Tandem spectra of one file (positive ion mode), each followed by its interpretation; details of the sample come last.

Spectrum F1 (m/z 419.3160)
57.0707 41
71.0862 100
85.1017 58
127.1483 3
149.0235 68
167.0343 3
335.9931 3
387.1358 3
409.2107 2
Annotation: Formula only (level 4): C26H42O4, [M+H]+. It comes off at 0.2 min.
Assigned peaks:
57.0707 C4H9+
71.0862 C5H11+
85.1017 C6H13+
149.0235 C8H5O3+

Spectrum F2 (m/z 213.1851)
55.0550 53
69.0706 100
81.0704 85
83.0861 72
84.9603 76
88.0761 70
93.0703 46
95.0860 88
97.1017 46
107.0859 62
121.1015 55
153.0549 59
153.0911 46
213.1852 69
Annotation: Ion C13H25O2+, likely [M+H]+ of C13H24O2; structure open. It comes off at 0.2 min.
Assigned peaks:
55.0550 C4H7+
69.0706 C5H9+
81.0704 C6H9+
83.0861 C6H11+
93.0703 C7H9+
95.0860 C7H11+
97.1017 C7H13+
107.0859 C8H11+
213.1852 C13H25O2+ (precursor)

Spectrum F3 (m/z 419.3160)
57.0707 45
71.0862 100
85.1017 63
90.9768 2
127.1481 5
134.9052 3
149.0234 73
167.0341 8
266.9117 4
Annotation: C26H43O4+ fits the precursor and fragments; [M+H]+ of C26H42O4. Structure not assigned. It comes off at 0.3 min.
Assigned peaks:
57.0707 C4H9+
71.0862 C5H11+
85.1017 C6H13+
127.1481 C9H19+
149.0234 C8H5O3+
167.0341 C8H7O4+

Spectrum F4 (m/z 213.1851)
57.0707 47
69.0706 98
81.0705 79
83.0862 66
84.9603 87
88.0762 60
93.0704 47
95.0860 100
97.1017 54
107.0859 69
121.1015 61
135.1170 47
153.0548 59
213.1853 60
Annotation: Ion C13H25O2+, likely [M+H]+ of C13H24O2; structure open. It comes off at 0.3 min.
Assigned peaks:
57.0707 C4H9+
69.0706 C5H9+
81.0705 C6H9+
83.0862 C6H11+
93.0704 C7H9+
95.0860 C7H11+
97.1017 C7H13+
107.0859 C8H11+
135.1170 C10H15+
213.1853 C13H25O2+ (precursor)

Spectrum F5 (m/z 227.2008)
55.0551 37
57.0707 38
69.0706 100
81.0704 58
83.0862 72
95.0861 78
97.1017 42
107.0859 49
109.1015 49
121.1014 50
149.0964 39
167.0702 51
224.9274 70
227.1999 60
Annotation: Ion C14H27O2+, likely [M+H]+ of C14H26O2; structure open. It comes off at 0.3 min.
Assigned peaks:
55.0551 C4H7+
57.0707 C4H9+
69.0706 C5H9+
81.0704 C6H9+
83.0862 C6H11+
95.0861 C7H11+
97.1017 C7H13+
107.0859 C8H11+
109.1015 C8H13+
121.1014 C9H13+
227.1999 C14H27O2+ (precursor)

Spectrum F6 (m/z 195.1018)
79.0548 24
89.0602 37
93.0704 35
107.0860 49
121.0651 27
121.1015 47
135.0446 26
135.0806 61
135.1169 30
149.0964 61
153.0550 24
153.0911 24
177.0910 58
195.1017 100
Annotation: Ion formula C11H15O3+; adduct and structure open. It comes off at 0.4 min.
Assigned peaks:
79.0548 C6H7+
93.0704 C7H9+
107.0860 C8H11+
121.0651 C8H9O+
121.1015 C9H13+
135.0446 C8H7O2+
135.0806 C9H11O+
149.0964 C10H13O+
153.0550 C8H9O3+
153.0911 C9H13O2+
177.0910 C11H13O2+
195.1017 C11H15O3+ (precursor)

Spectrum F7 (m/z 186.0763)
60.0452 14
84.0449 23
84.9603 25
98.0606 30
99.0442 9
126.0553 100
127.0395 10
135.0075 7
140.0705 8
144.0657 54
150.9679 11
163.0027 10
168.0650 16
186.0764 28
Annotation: Ion formula C8H12NO4+; adduct and structure open. It comes off at 0.5 min.
Assigned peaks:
60.0452 C2H6NO+
84.0449 C4H6NO+
98.0606 C5H8NO+
99.0442 C5H7O2+
126.0553 C6H8NO2+
127.0395 C6H7O3+
140.0705 C7H10NO2+
144.0657 C6H10NO3+
186.0764 C8H12NO4+ (precursor)

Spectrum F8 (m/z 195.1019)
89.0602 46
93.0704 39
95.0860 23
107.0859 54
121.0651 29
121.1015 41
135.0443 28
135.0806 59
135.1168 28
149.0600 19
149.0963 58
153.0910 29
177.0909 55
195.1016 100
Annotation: Ion formula C11H15O3+; adduct and structure open. It comes off at 0.5 min.
Assigned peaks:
93.0704 C7H9+
95.0860 C7H11+
107.0859 C8H11+
121.0651 C8H9O+
121.1015 C9H13+
135.0443 C8H7O2+
135.0806 C9H11O+
149.0600 C9H9O2+
149.0963 C10H13O+
153.0910 C9H13O2+
177.0909 C11H13O2+
195.1016 C11H15O3+ (precursor)

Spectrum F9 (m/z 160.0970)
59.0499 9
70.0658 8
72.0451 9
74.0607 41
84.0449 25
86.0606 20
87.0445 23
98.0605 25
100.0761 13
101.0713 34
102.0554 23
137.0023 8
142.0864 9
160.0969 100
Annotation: Ion formula C7H14NO3+; adduct and structure open. It comes off at 0.6 min.
Assigned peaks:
59.0499 C3H7O+
70.0658 C4H8N+
72.0451 C3H6NO+
74.0607 C3H8NO+
84.0449 C4H6NO+
86.0606 C4H8NO+
87.0445 C4H7O2+
98.0605 C5H8NO+
100.0761 C5H10NO+
102.0554 C4H8NO2+
142.0864 C7H12NO2+
160.0969 C7H14NO3+ (precursor)

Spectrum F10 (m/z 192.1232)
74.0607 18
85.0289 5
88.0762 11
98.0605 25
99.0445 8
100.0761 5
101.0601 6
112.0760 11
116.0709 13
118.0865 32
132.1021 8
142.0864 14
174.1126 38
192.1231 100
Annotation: Ion C8H18NO4+, likely [M+H]+ of C8H17NO4; structure open. It comes off at 0.7 min.
Assigned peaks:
74.0607 C3H8NO+
85.0289 C4H5O2+
88.0762 C4H10NO+
98.0605 C5H8NO+
99.0445 C5H7O2+
100.0761 C5H10NO+
101.0601 C5H9O2+
112.0760 C6H10NO+
116.0709 C5H10NO2+
118.0865 C5H12NO2+
132.1021 C6H14NO2+
142.0864 C7H12NO2+
174.1126 C8H16NO3+
192.1231 C8H18NO4+ (precursor)

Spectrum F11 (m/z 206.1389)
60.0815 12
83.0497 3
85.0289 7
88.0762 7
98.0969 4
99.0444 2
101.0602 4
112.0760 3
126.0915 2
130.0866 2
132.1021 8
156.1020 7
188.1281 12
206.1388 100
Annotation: Ion formula C9H20NO4+; adduct and structure open. It comes off at 0.7 min.
Chance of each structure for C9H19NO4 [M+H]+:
4-(dimethylamino)-2-methoxy-6-methyloxane-3,5-diol, COC1OC(C)C(O)C(N(C)C)C1O: 4%
5-(dimethylamino)-2-methoxy-6-methyloxane-3,4-diol, COC1OC(C)C(N(C)C)C(O)C1O: 4%
COC1C(O)OC(C)C(O)C1N(C)C (in silico): 3%
not listed: 89%
Assigned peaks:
60.0815 C3H10N+
83.0497 C5H7O+
85.0289 C4H5O2+
88.0762 C4H10NO+
98.0969 C6H12N+
99.0444 C5H7O2+
101.0602 C5H9O2+
112.0760 C6H10NO+
126.0915 C7H12NO+
130.0866 C6H12NO2+
132.1021 C6H14NO2+
156.1020 C8H14NO2+
188.1281 C9H18NO3+
206.1388 C9H20NO4+ (precursor)

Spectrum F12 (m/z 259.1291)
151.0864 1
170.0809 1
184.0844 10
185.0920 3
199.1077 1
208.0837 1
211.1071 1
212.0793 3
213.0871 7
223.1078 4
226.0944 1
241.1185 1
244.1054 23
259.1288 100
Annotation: Ion C11H19N2O5+, likely [M+H]+ of C11H18N2O5; structure open. It comes off at 0.7 min.
Chance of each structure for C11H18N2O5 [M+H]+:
aplysiapalythine C, CN=C1CC(O)(CO)CC(NCC(=O)O)=C1OC: 29%
COC1=C(NC=C(O)CO)CC(O)(CO)CC1=N (in silico): 6%
not listed: 65%
Assigned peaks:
151.0864 C8H11N2O+
170.0809 C8H12NO3+
184.0844 C8H12N2O3+•
185.0920 C8H13N2O3+
199.1077 C9H15N2O3+
212.0793 C9H12N2O4+•
213.0871 C9H13N2O4+
223.1078 C11H15N2O3+
241.1185 C11H17N2O4+
244.1054 C10H16N2O5+•
259.1288 C11H19N2O5+ (precursor)

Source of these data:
Source given for the study: dissolved organic matter
Acquired on: Q Exactive Plus
Preparation in this study: Solid-phase extraction (PPL) of DOM; LC-MS/MS on Q Exactive Plus, positive mode, MS2 acquisition.
Material: dissolved organic matter, PPL extract
Data set: NIOZ data for DOM interlaboratory study
Keywords: NIOZ DOM interlaboratory study data
